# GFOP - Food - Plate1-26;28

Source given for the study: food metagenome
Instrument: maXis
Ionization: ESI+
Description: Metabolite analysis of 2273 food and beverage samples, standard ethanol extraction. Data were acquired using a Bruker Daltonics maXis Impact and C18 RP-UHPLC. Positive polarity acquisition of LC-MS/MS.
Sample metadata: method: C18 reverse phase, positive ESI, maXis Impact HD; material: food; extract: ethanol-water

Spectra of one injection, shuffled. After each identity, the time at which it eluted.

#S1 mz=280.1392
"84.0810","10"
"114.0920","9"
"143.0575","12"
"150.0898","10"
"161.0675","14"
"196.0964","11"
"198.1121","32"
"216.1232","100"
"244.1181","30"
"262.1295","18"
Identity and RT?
Level 3: related to the [M+H]+ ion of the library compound, CC(C)(C)C(N)C(=O)OCC(=O)C(O)C(O)C(O)CO, with -CH2 (-14.0157 Da). Likely C11H21NO7, observed as [M+H]+. Treat the relationship as a lead only. tR 0.34 min.
Peaks: m/z 84.0810 C5H10N+; m/z 114.0920 C6H12NO+; m/z 196.0964 C10H14NO3+ (CH8O4 lost); m/z 198.1121 C10H16NO3+ (CH6O4 lost); m/z 216.1232 C10H18NO4+ (CH2O2 + H2O lost); m/z 244.1181 C11H18NO5+ (2 H2O lost); m/z 262.1295 C11H20NO6+ (H2O lost)

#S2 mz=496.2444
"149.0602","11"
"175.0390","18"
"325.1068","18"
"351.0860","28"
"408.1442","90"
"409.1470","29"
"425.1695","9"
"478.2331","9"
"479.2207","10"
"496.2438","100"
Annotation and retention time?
C27H34N3O6+; most likely C27H33N3O6 as [M+H]+. No structure assigned. tR 3.78 min.
Peaks: m/z 149.0602 C9H9O2+; m/z 175.0390 C10H7O3+; m/z 325.1068 C19H17O5+; m/z 351.0860 C20H15O6+; m/z 408.1442 C23H22NO6+ (C4H12N2 lost); m/z 425.1695 C23H25N2O6+ (C4H9N lost); m/z 478.2331 C27H32N3O5+ (H2O lost); m/z 496.2438 C27H34N3O6+ (precursor)
Candidates for C27H33N3O6 [M+H]+, with the chance of each: COc1ccc2cc1Oc1cc(cc(OC)c1O)C=CC(=O)NCCCCNCCCNC(=O)C=C2 (7%); COc1cc2ccc1Oc1cc(cc(OC)c1O)C=CC(=O)NCCCCNCCCNC(=O)C=C2 (in silico) (5%); COc1c2ccc(c1OC)Oc1cc(ccc1O)C=CC(=O)NCCCNCCCCNC(=O)C=C2 (4%); something else (84%)

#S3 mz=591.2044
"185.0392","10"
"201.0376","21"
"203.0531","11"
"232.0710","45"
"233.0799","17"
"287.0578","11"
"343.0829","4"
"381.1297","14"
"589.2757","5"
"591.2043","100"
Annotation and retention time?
C27H36NaO13+; most likely C27H36O13 as [M+Na]+. No structure assigned. tR 3.89 min.
Peaks: m/z 201.0376 C6H10NaO6+; m/z 203.0531 C6H12NaO6+; m/z 232.0710 C11H13NaO4+•; m/z 343.0829 C18H15O7+; m/z 381.1297 C20H22NaO6+; m/z 591.2043 C27H36NaO13+ (precursor)
Candidates for C27H36O13 [M+Na]+, with the chance of each: Guaiacylglycerol beta-sinapyl ether 7-O-glucoside, COc1cc(C(OC2OC(CO)C(O)C(O)C2O)C(CO)Oc2c(OC)cc(C=CCO)cc2OC)ccc1O (46%); COc1cc(C=CCO)ccc1OC(CO)C(OC1OC(CO)C(O)C(O)C1O)c1cc(OC)c(O)c(OC)c1 (13%); Citrusin B, COc1cc(C(O)C(CO)Oc2c(OC)cc(C=CCO)cc2OC)ccc1OC1OC(CO)C(O)C(O)C1O (6%); something else (35%)

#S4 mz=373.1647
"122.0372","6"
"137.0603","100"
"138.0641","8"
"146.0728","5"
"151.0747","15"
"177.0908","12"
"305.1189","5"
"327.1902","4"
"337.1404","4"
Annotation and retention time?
C21H24O6, seen as [M+H]+. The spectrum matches arctigenin, c1(OC)ccc(CC2COC(=O)C2Cc2ccc(O)c(OC)c2)cc1OC (MSI level 2). Isomers are not excluded. tR 5.32 min.
Peaks: m/z 137.0603 C8H9O2+; m/z 151.0747 C9H11O2+ (piece *Cc1ccc(OC)c(OC)c1); m/z 177.0908 C11H13O2+

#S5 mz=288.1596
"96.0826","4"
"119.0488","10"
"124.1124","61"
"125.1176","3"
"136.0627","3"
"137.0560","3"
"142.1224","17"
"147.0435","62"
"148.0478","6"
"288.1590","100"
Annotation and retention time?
Level 2: Thesinine | C17H21NO3 | [M+H]+ | O=C(C=Cc1ccc(O)cc1)OCC1CCN2CCCC12. tR 3.65 min.
Peaks: m/z 119.0488 C8H7O+ (piece *C=Cc1ccc(O)cc1); m/z 124.1124 C8H14N+ (piece *CC1CCN2CCCC12); m/z 142.1224 C8H16NO+ (piece *OCC1CCN2CCCC12); m/z 147.0435 C9H7O2+ coumaroyl acylium; m/z 288.1590 C17H22NO3+ (precursor)

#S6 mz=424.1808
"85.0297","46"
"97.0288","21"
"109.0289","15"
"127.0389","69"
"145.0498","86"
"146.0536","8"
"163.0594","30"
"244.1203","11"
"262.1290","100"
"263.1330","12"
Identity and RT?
C17H30NO11+; most likely C17H29NO11 as [M+H]+. No structure assigned. tR 0.84 min.
Peaks: m/z 97.0288 C5H5O2+; m/z 109.0289 C6H5O2+; m/z 127.0389 C6H7O3+; m/z 145.0498 C6H9O4+; m/z 163.0594 C6H11O5+; m/z 262.1290 C11H20NO6+
Candidates for C17H29NO11 [M+H]+, with the chance of each: Neolinustatin, CCC(C)(C#N)OC1OC(COC2OC(CO)C(O)C(O)C2O)C(O)C(O)C1O (11%); something else (89%)

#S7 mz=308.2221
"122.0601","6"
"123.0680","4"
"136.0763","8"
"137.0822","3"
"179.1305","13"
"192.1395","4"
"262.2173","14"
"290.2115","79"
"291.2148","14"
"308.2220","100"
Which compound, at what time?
C18H30NO3+; most likely C18H29NO3 as [M+H]+. No structure assigned. tR 4.73 min.
Peaks: m/z 122.0601 C7H8NO+; m/z 136.0763 C8H10NO+; m/z 179.1305 C11H17NO+•; m/z 262.2173 C17H28NO+ (CH2O2 lost); m/z 290.2115 C18H28NO2+ (H2O lost); m/z 308.2220 C18H30NO3+ (precursor)

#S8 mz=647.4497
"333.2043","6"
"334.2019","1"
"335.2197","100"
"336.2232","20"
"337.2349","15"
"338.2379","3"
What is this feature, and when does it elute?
Ion formula C36H64NaO8+; adduct and structure open. tR 6.38 min.
Peaks: m/z 333.2043 C18H30NaO4+; m/z 335.2197 C18H32NaO4+; m/z 337.2349 C18H34NaO4+

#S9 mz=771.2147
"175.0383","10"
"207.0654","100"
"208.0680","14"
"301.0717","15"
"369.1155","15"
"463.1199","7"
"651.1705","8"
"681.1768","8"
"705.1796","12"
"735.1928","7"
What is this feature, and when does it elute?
Ion formula C37H39O18+; adduct and structure open. tR 3.93 min.
Peaks: m/z 175.0383 C10H7O3+; m/z 207.0654 C11H11O4+; m/z 301.0717 C16H13O6+; m/z 651.1705 C33H31O14+; m/z 705.1796 C36H33O15+ (CH6O3 lost); m/z 735.1928 C37H35O16+ (2 H2O lost)

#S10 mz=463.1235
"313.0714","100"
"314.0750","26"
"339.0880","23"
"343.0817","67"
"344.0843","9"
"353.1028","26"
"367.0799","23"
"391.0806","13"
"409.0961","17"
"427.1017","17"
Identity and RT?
Ion formula C22H23O11+; adduct and structure open. tR 3.60 min.
Peaks: m/z 313.0714 C17H13O6+; m/z 339.0880 C19H15O6+; m/z 343.0817 C18H15O7+; m/z 353.1028 C20H17O6+; m/z 391.0806 C22H15O7+ (H8O4 lost); m/z 427.1017 C22H19O9+ (2 H2O lost)

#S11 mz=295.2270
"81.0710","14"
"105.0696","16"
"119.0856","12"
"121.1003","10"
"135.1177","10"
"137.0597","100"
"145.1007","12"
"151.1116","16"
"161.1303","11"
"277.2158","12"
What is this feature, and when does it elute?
Ion formula C18H31O3+; adduct and structure open. tR 5.75 min.
Peaks: m/z 105.0696 C8H9+; m/z 119.0856 C9H11+; m/z 121.1003 C9H13+; m/z 135.1177 C10H15+; m/z 137.0597 C8H9O2+; m/z 145.1007 C11H13+; m/z 151.1116 C10H15O+; m/z 277.2158 C18H29O2+ (H2O lost)

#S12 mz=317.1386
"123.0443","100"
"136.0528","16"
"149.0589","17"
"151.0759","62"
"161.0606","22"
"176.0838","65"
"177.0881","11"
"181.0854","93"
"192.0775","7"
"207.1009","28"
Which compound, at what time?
C18H21O5+; most likely C18H20O5 as [M+H]+. No structure assigned. tR 5.67 min.
Peaks: m/z 123.0443 C7H7O2+; m/z 136.0528 C8H8O2+•; m/z 151.0759 C9H11O2+; m/z 161.0606 C10H9O2+; m/z 176.0838 C11H12O2+•; m/z 181.0854 C10H13O3+; m/z 207.1009 C12H15O3+
Candidates for C18H20O5 [M+H]+, with the chance of each: 7-Hydroxy-2',4',5'-trimethoxyisoflavan, COc1cc(OC)c(C2COc3cc(O)ccc3C2)cc1OC (36%); COc1ccc(C2COc3cc(O)ccc3C2)c(OC)c1OC (15%); something else (49%)

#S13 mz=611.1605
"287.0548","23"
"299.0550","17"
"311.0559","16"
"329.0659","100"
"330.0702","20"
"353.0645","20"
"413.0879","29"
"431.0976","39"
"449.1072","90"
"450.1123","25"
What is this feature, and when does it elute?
Ion formula C27H31O16+; adduct and structure open. Likely class: Flavonoids. tR 3.54 min.
Peaks: m/z 287.0548 C15H11O6+; m/z 299.0550 C16H11O6+; m/z 311.0559 C17H11O6+; m/z 329.0659 C17H13O7+; m/z 353.0645 C19H13O7+; m/z 413.0879 C21H17O9+; m/z 431.0976 C21H19O10+; m/z 449.1072 C21H21O11+

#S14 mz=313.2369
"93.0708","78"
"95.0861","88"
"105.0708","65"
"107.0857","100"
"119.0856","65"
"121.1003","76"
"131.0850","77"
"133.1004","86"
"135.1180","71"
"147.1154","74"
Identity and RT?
Ion formula C18H33O4+; adduct and structure open. tR 6.00 min.
Peaks: m/z 93.0708 C7H9+; m/z 95.0861 C7H11+; m/z 105.0708 C8H9+; m/z 107.0857 C8H11+; m/z 119.0856 C9H11+; m/z 131.0850 C10H11+; m/z 133.1004 C10H13+

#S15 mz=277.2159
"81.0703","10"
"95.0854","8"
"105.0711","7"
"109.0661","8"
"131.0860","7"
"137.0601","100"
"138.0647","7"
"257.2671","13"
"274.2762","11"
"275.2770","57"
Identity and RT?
Ion formula C18H29O2+; adduct and structure open. This ion alone may not settle the call. tR 5.76 min.
Peaks: m/z 81.0703 C6H9+; m/z 95.0854 C7H11+; m/z 131.0860 C10H11+; m/z 137.0601 C8H9O2+

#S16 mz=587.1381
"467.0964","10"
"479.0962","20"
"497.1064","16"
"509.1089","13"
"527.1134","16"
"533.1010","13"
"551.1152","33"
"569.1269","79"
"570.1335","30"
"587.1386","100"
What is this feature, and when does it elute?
Tentative: Schaftoside (C26H28O14, [M+Na]+), O=c1cc(-c2ccc(O)cc2)oc2c(C3OCC(O)C(O)C3O)c(O)c(C3OC(CO)C(O)C(O)C3O)c(O)c12, or a close isomer. The isomer Isoschaftoside (O=c1cc(-c2ccc(O)cc2)oc2c(C3OC(CO)C(O)C(O)C3O)c(O)c(C3OCC(O)C(O)C3O)c(O)c12) fits about as well. tR 3.55 min.
Peaks: m/z 509.1089 C26H21O11+ (H7NaO3 lost); m/z 569.1269 C26H26NaO13+ (H2O lost); m/z 570.1335 C26H27NaO13+•; m/z 587.1386 C26H28NaO14+ (precursor)

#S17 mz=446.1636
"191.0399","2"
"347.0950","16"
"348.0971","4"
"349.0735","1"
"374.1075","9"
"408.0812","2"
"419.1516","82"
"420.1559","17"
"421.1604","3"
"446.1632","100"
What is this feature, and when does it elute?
C17H29NNaO11+; most likely C17H29NO11 as [M+Na]+. No structure assigned. tR 0.81 min.
Peaks: m/z 347.0950 C12H20NaO10+ (C5H9NO lost); m/z 419.1516 C16H28NaO11+ (HCN lost); m/z 446.1632 C17H29NNaO11+ (precursor)
Candidates for C17H29NO11 [M+Na]+, with the chance of each: Neolinustatin, CCC(C)(C#N)OC1OC(COC2OC(CO)C(O)C(O)C2O)C(O)C(O)C1O (36%); CCC(C)(C#N)OC1OC(C(O)C2OC(CO)C(O)C(O)C2O)C(O)C(O)C1O (7%); something else (57%)

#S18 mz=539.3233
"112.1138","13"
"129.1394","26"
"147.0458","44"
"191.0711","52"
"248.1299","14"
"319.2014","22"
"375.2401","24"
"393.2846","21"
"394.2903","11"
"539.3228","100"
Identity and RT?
C30H43N4O5+; most likely C30H42N4O5 as [M+H]+. No structure assigned. tR 3.51 min.
Peaks: m/z 129.1394 C7H17N2+; m/z 191.0711 C11H11O3+; m/z 319.2014 C18H27N2O3+; m/z 375.2401 C20H31N4O3+; m/z 539.3228 C30H43N4O5+ (precursor)
Candidates for C30H42N4O5 [M+H]+, with the chance of each: COc1ccc(C=CC(=O)N2CCCCNCCCNC(c3ccc(O)cc3)CC(=O)NCCC2)cc1OC (in silico) (13%); something else (87%)
